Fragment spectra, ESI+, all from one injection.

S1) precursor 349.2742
HIGH, 30-100%: 91.0545 [C7H7+], 123.0805 [C8H11O+], 149.0234, 179.1437 [C12H19O+], 349.2745 [precursor]. MID, 5-30%: 81.0702 [C6H9+], 89.0598, 93.0701 [C7H9+], 107.0860 [C8H11+], 109.1013 [C8H13+], 119.0854 [C9H11+], 135.1170 [C10H15+], 241.2730, 243.2880, 257.2676, 293.2118 [C18H29O3+ loss of C4H8], 331.2628 [C22H35O2+ loss of H2O], 341.1113.
The ion is C22H37O3+. It comes off at 5.4 min.

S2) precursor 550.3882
HIGH, 30-100%: 104.1071 [C5H14NO+], 177.0549 [C10H9O3+], 178.0581, 184.0735 [C5H15NO4P+]. MID, 5-30%: 86.0966 [C5H12N+], 124.9999 [C2H6O4P+], 145.0286 [C9H5O2+], 146.0320, 532.3867, 550.3853 [precursor]. LOW, 0-5%: 509.2791.
Level 3: LPC 20:1 | C28H56NO7P | [M+H]+. It comes off at 5.5 min.

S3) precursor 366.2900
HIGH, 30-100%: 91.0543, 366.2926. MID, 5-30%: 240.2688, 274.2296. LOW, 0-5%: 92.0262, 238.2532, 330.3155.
Unknown. It comes off at 5.5 min.

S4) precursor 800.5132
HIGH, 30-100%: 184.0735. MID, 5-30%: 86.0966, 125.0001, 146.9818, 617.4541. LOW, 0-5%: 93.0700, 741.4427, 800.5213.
No confident match or formula. It comes off at 5.5 min.

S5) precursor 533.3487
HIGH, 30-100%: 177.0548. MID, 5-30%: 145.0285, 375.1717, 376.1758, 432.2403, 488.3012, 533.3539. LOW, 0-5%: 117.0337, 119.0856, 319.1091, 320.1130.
Unassigned. It comes off at 5.6 min.

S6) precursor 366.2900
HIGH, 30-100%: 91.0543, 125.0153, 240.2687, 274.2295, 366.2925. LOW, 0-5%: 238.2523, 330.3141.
No confident match or formula. It comes off at 5.6 min.

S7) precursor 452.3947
HIGH, 30-100%: 89.0598, 133.0861, 177.0547, 178.0584, 239.1491 [C10H23O6+]. MID, 5-30%: 145.0282, 146.0323, 177.1120, 195.1218, 239.1270. LOW, 0-5%: 88.9989, 151.0967 [C6H15O4+], 170.8620, 228.2665, 281.9232, 312.3163.
C24H54NO6+; most likely C24H50O6 as [M+NH4]+. No structure assigned. Class: Organooxygen compounds. It comes off at 5.7 min.
Chance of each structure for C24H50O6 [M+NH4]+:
CCCCCCCCCCCCCCOCCOCCOCCOCCOCCO, p=0.30
CCCCCCCCCCCCC(C)OCCOCCOCCOCCOCCO (in silico), p=0.06
CCCCCCCCCCCC(CC)OCCOCCOCCOCCOCCO (in silico), p=0.03
none of these, p=0.61

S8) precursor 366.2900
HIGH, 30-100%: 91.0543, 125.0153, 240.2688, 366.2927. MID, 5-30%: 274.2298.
Not annotated. It comes off at 5.7 min.

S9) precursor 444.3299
HIGH, 30-100%: 81.0701 [C6H9+], 95.0854 [C7H11+], 109.1011 [C8H13+], 245.2260, 263.2370 [C18H31O+]. MID, 5-30%: 83.0857 [C6H11+], 97.1013 [C7H13+], 107.0855 [C8H11+], 121.1011 [C9H13+], 123.1172 [C9H15+], 133.1012 [C10H13+], 135.1166 [C10H15+], 137.1326 [C10H17+], 149.1327 [C11H17+], 151.1481 [C11H19+], 175.1485 [C13H19+], 281.2467 [C18H33O2+], 307.2623 [C20H35O2+].
C24H46NO6+; most likely C24H42O6 as [M+NH4]+. No structure assigned. Class: Fatty Acyls. It comes off at 5.7 min.

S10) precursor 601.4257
HIGH, 30-100%: 165.0911 [C10H13O2+], 221.1537 [C14H21O2+]. MID, 5-30%: 81.0700 [C6H9+], 93.0700 [C7H9+], 95.0855 [C7H11+], 105.0699 [C8H9+], 107.0857 [C8H11+], 119.0856 [C9H11+], 121.1011 [C9H13+], 133.1012 [C10H13+], 137.0959 [C9H13O+], 145.1013 [C11H13+], 147.0806 [C10H11O+], 157.1013 [C12H13+], 159.1171 [C12H15+], 171.1169 [C13H15+], 203.1432 [C14H19O+], 521.3610 [C34H49O4+ loss of C6H8].
The ion is C40H57O4+. Class: Prenol lipids. It comes off at 5.7 min.

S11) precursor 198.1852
HIGH, 30-100%: 83.0857 [C6H11+], 97.1011 [C7H13+], 107.0855 [C8H11+ loss of C4H13NO], 163.1483 [C12H19+ loss of H2O + NH3], 181.1588 [C12H21O+ loss of NH3], 198.1853 [precursor]. MID, 5-30%: 81.0699 [C6H9+], 86.0603 [C4H8NO+], 91.0544, 93.0701 [C7H9+], 95.0854 [C7H11+], 97.0648 [C6H9O+], 100.0758 [C5H10NO+ loss of C7H14], 111.0807 [C7H11O+ loss of C5H13N], 114.0915 [C6H12NO+ loss of C6H12], 121.1013 [C9H13+ loss of C3H11NO], 125.0961 [C8H13O+ loss of C4H11N], 128.1068 [C7H14NO+ loss of C5H10].
Level 3: related to the [M+H-H2O]+ ion of 3-hydroxylauric acid, CCCCCCCCCC(O)CC(=O)O, with +HN -O (-0.9840 Da). That gives C12H24NO+. Reads as O replaced by NH (such as acid to amide). The link is tentative. It comes off at 5.8 min.

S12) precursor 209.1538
HIGH, 30-100%: 81.0701 [C6H9+], 93.0700 [C7H9+], 95.0856 [C7H11+], 107.0856 [C8H11+], 131.0857 [C10H11+ loss of C3H10O2], 173.1326 [C13H17+ loss of 2 H2O], 209.1538 [precursor]. MID, 5-30%: 79.0544 [C6H7+], 83.0856 [C6H11+], 91.0544 [C7H7+], 97.0649 [C6H9O+], 109.1012 [C8H13+], 121.1013 [C9H13+ loss of C4H8O2], 147.1169 [C11H15+ loss of C2H6O2], 149.1326 [C11H17+ loss of C2H4O2], 163.1483 [C12H19+ loss of CH2O2], 174.1362, 191.1434 [C13H19O+ loss of H2O].
The ion is C13H21O2+. It comes off at 5.8 min.

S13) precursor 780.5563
HIGH, 30-100%: 184.0735 [C5H15NO4P+]. MID, 5-30%: 86.0965 [C5H12N+], 124.9999 [C2H6O4P+], 173.1325 [C13H17+]. LOW, 0-5%: 131.0857.
Fragments are those of a phosphatidylcholine. Mass fits PC 36:5, C44H78NO8P, as [M+H]+. It comes off at 5.8 min.

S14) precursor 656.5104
HIGH, 30-100%: 81.0702 [C6H9+], 95.0857 [C7H11+], 97.0649 [C6H9O+], 313.2734 [C19H37O3+], 507.4052 [C31H55O5+]. MID, 5-30%: 79.0546 [C6H7+], 83.0858 [C6H11+], 91.0545 [C7H7+], 93.0701 [C7H9+], 107.0857 [C8H11+], 109.0650 [C7H9O+], 109.1013 [C8H13+], 115.0750 [C6H11O2+], 119.0857 [C9H11+], 121.1010 [C9H13+], 131.0852 [C10H11+], 157.1017 [C12H13+], 273.1849 [C18H25O2+].
C37H70NO8+; most likely C37H66O8 as [M+NH4]+. No structure assigned. Class: Fatty Acyls. It comes off at 5.9 min.
Chance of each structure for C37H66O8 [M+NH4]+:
CCCCCCCCCCCCCCCC(=O)OCC(O)COC(=O)CC=CCC1C(O)CC(O)C1C=CC(O)CCCCC, p=0.10
CCCCCC(O)C=CC1C(O)CC(O)C1CC=CCC(=O)OCC(O)COC(=O)CCCCCCCCCCCCC(C)C, p=0.07
Bullatalicin, CCCCCCCCCCC(O)C1CCC(C(O)CCC(O)C2CCC(CCCCCCCC(O)CC3=CC(C)OC3=O)O2)O1, p=0.05
none of these, p=0.78

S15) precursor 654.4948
HIGH, 30-100%: 233.1539 [C15H21O2+], 289.1801 [C18H25O3+], 313.2737 [C19H37O3+]. MID, 5-30%: 81.0702 [C6H9+], 83.0858 [C6H11+], 95.0855 [C7H11+], 97.0649 [C6H9O+], 105.0702 [C8H9+], 109.1014 [C8H13+], 121.0649 [C8H9O+], 121.1014 [C9H13+], 123.0805 [C8H11O+], 131.0858 [C10H11+], 135.0807 [C9H11O+], 159.0805 [C11H11O+], 271.1692 [C18H23O2+], 307.1909 [C18H27O4+], 363.2186.
C37H68NO8+; most likely C37H64O8 as [M+NH4]+. No structure assigned. It comes off at 6.0 min.

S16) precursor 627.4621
HIGH, 30-100%: 219.1747 [C15H23O+], 335.2585 [C21H35O3+]. MID, 5-30%: 79.0545 [C6H7+], 81.0702 [C6H9+], 91.0546 [C7H7+], 93.0700 [C7H9+], 95.0857 [C7H11+], 105.0702 [C8H9+], 107.0855 [C8H11+], 109.1012 [C8H13+], 119.0857 [C9H11+], 121.1015 [C9H13+], 131.0856 [C10H11+], 133.1011 [C10H13+], 145.1016 [C11H13+], 275.1999 [C18H27O2+], 609.4511 [C39H61O5+ loss of H2O]. LOW, 0-5%: 149.0963 [C10H13O+].
Ion formula probably C39H63O6+. It comes off at 6.0 min.

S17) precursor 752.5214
HIGH, 30-100%: 595.4738 [C39H63O4+]. MID, 5-30%: 79.0546 [C6H7+], 81.0701 [C6H9+], 91.0547 [C7H7+], 93.0699 [C7H9+], 95.0856 [C7H11+], 109.1012 [C8H13+], 113.0001, 121.1014 [C9H13+], 131.0858 [C10H11+], 135.1172 [C10H15+], 136.8654, 147.1174 [C11H15+], 158.8430, 184.0737, 335.2593 [C21H35O3+], 520.8229, 548.2941.
The ion is C40H76NNaO8P+. This ion alone may not settle the call. It comes off at 6.2 min.

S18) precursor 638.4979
HIGH, 30-100%: 81.0703 [C6H9+], 95.0858 [C7H11+], 253.1437 [C14H21O4+], 273.1840, 313.2738 [C19H37O3+], 603.4598. MID, 5-30%: 83.0493 [C5H7O+], 93.0701 [C7H9+], 105.0701 [C8H9+], 107.0859 [C8H11+], 109.1014 [C8H13+], 119.0858 [C9H11+], 131.0857 [C10H11+], 133.1017 [C10H13+], 337.2732 [C21H37O3+], 341.3055 [C21H41O3+], 347.2240 [C24H29NO+•], 365.2315 [C21H33O5+].
The ion is C37H68NO7+. It comes off at 6.2 min.

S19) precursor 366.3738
HIGH, 30-100%: 284.2948 [C18H38NO+ loss of C6H10], 366.3732 [precursor]. MID, 5-30%: 240.2690 [C16H34N+]. LOW, 0-5%: 91.0546, 102.0914.
The ion is C24H48NO+. It comes off at 6.4 min.
Chance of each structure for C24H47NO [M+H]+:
N-cyclohexyloctadecanamide, CCCCCCCCCCCCCCCCCC(=O)NC1CCCCC1, p=0.20
N-(3-ethylcyclobutyl)octadecanamide, CCCCCCCCCCCCCCCCCC(=O)NC1CC(CC)C1, p=0.07
none of these, p=0.73

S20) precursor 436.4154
HIGH, 30-100%: 81.0701 [C6H9+], 83.0858 [C6H11+], 95.0857 [C7H11+], 97.1013 [C7H13+], 109.1013 [C8H13+], 419.3890 [C28H51O2+ loss of NH3]. MID, 5-30%: 93.0701 [C7H9+], 107.0856 [C8H11+], 111.1169 [C8H15+], 121.1013 [C9H13+], 123.1169 [C9H15+], 135.1170 [C10H15+], 137.1324 [C10H17+], 149.1325 [C11H17+], 373.3836 [C27H49+ loss of CH5NO2], 401.3789 [C28H49O+ loss of H2O + NH3], 418.4055 [C28H52NO+ loss of H2O], 436.4152 [precursor].
The ion is C28H54NO2+. It comes off at 6.4 min.

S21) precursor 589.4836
HIGH, 30-100%: 81.0702 [C6H9+], 95.0857 [C7H11+], 119.0858 [C9H11+], 133.1015 [C10H13+], 147.1167 [C11H15+], 241.1956 [C18H25+], 259.2059 [C18H27O+], 313.2738 [C19H37O3+], 333.2425 [C21H33O3+]. MID, 5-30%: 91.0544 [C7H7+], 93.0703 [C7H9+], 105.0698 [C8H9+], 109.1014 [C8H13+], 121.1012 [C9H13+], 135.1167 [C10H15+], 145.1013 [C11H13+], 159.1171 [C12H15+], 161.1326 [C12H17+].
C37H65O5+; most likely C37H64O5 as [M+H]+. No structure assigned. Class: Glycerolipids. It comes off at 6.4 min.

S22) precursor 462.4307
HIGH, 30-100%: 81.0702 [C6H9+], 95.0859 [C7H11+], 121.1012 [C9H13+], 445.4054 [C30H53O2+ loss of NH3]. MID, 5-30%: 79.0546 [C6H7+], 83.0857 [C6H11+], 93.0702 [C7H9+], 105.0702 [C8H9+], 107.0856 [C8H11+], 109.1012 [C8H13+], 123.1176 [C9H15+], 131.0860 [C10H11+], 135.1167 [C10H15+], 161.1328 [C12H17+], 293.6825, 334.3835, 421.7538, 427.3929 [C30H51O+ loss of H2O + NH3].
The ion is C30H56NO2+. Class: Fatty Acyls. It comes off at 6.4 min.

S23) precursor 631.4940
HIGH, 30-100%: 219.1745 [C15H23O+], 339.2895 [C21H39O3+]. MID, 5-30%: 79.0544 [C6H7+], 81.0701 [C6H9+], 91.0544 [C7H7+], 93.0698 [C7H9+], 95.0858 [C7H11+], 105.0701 [C8H9+], 107.0856 [C8H11+], 117.0698 [C9H9+], 119.0854 [C9H11+], 121.1013 [C9H13+], 131.0856 [C10H11+], 133.1013 [C10H13+], 135.1170 [C10H15+], 145.1017 [C11H13+], 275.2003 [C18H27O2+], 613.4844 [C39H65O5+ loss of H2O].
The ion is C39H67O6+. It comes off at 6.5 min.

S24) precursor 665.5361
HIGH, 30-100%: 313.2744 [C19H37O3+], 317.2473 [C21H33O2+], 335.2579 [C21H35O3+]. MID, 5-30%: 81.0700 [C6H9+], 95.0856 [C7H11+], 165.1276 [C11H17O+], 177.1274 [C12H17O+], 289.2519 [C20H33O+], 391.2845 [C24H39O4+], 647.5252 [C40H71O6+ loss of H2O]. LOW, 0-5%: 99.0807, 105.0700, 109.0649, 121.1012, 135.1170, 163.1124, 209.1903, 629.5118 [C40H69O5+ loss of 2 H2O].
Ion formula probably C40H73O7+. It comes off at 6.6 min.

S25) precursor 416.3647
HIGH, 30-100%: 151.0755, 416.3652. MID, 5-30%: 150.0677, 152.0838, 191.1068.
Unassigned. It comes off at 6.7 min.

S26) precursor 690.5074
HIGH, 30-100%: 81.0701 [C6H9+], 561.4879 [C36H65O4+]. MID, 5-30%: 79.0544 [C6H7+], 93.0698 [C7H9+], 95.0856 [C7H11+], 109.1013 [C8H13+], 123.1171 [C9H15+], 169.0260 [C4H10O5P+]. LOW, 0-5%: 83.0855 [C6H11+], 85.1015 [C6H13+], 97.1008 [C7H13+], 107.0860, 121.1014, 225.2224, 299.2578.
The ion is C37H73NO8P+. Class: Glycerophospholipids. It comes off at 6.9 min.

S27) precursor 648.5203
HIGH, 30-100%: 313.2743 [C19H37O3+], 648.5198 [precursor]. MID, 5-30%: 79.0544 [C6H7+], 81.0701 [C6H9+], 84.0813 [C5H10N+], 91.9093, 93.0701 [C7H9+], 94.0652 [C6H8N+], 107.0858 [C8H11+], 109.1013 [C8H13+], 119.0854 [C9H11+], 220.1696 [C14H22NO+], 280.0580, 318.2482, 392.2782, 630.5097 [C39H68NO5+ loss of H2O]. LOW, 0-5%: 95.0857 [C7H11+], 428.2195.
Ion formula probably C39H70NO6+. It comes off at 7.6 min.

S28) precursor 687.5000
HIGH, 30-100%: 81.0701 [C6H9+], 95.0857 [C7H11+], 575.5043 [C37H67O4+]. MID, 5-30%: 83.0858 [C6H11+], 85.1014 [C6H13+], 109.1013 [C8H13+], 123.1170 [C9H15+], 169.0264 [C4H10O5P+], 313.2737 [C19H37O3+]. LOW, 0-5%: 79.0546, 93.0701 [C7H9+], 97.1014, 105.0699, 121.1011, 239.2381.
C38H72O8P+; most likely C38H71O8P as [M+H]+. No structure assigned. Class: Glycerophospholipids. It comes off at 7.7 min.
Chance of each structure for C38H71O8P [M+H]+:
CCCCCC=CCC=CCCCCCCCC(=O)OC(COC(=O)CCCCCCCCCCCCCCC)COP(=O)(O)OC, p=0.30
CCCCCC=CCC=CCCCCCCCC(=O)OCC(COP(=O)(O)OC)OC(=O)CCCCCCCCCCCCCCC (in silico), p=0.05
none of these, p=0.65

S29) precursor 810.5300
HIGH, 30-100%: 184.0735 [C5H15NO4P+]. MID, 5-30%: 86.0966 [C5H12N+], 101.0709, 124.0872, 124.9998 [C2H6O4P+].
The ion is C44H77NO10P+. Class: Glycerophospholipids. It comes off at 7.7 min.
Chance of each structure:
CCCCCC=CCC1C=CC(=O)C1=CC1OC1CCCC(=O)OC(COC(=O)CCCCCCCCCCCCCCC)COP(=O)(O)OCC[N+](C)(C)C as [M]+, p=0.09
CCC=CCC=CC=CC(O)CCCCCCCC(=O)OCC(COP(=O)(O)OCC[N+](C)(C)C)OC(=O)CCCCCCCCc1oc(CCC)c(C)c1C as [M+H]+, p=0.05
CCC=CCC=CC=CC(O)CCCCCCCC(=O)OC(COC(=O)CCCCCCCCc1oc(CCC)c(C)c1C)COP(=O)(O)OCC[N+](C)(C)C as [M+H]+, p=0.04
CCC=CCC(O)C=CC=CCCCCCCCC(=O)OCC(COP(=O)(O)OCC[N+](C)(C)C)OC(=O)CCCCCCCCc1oc(CCC)c(C)c1C as [M+H]+, p=0.03
none of these, p=0.79

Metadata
Source: Cucumis melo
MS platform: Q Exactive
Material: root, middle section
Time: 5 days
Treatment: uninoculated control
Dataset: bacterized roots
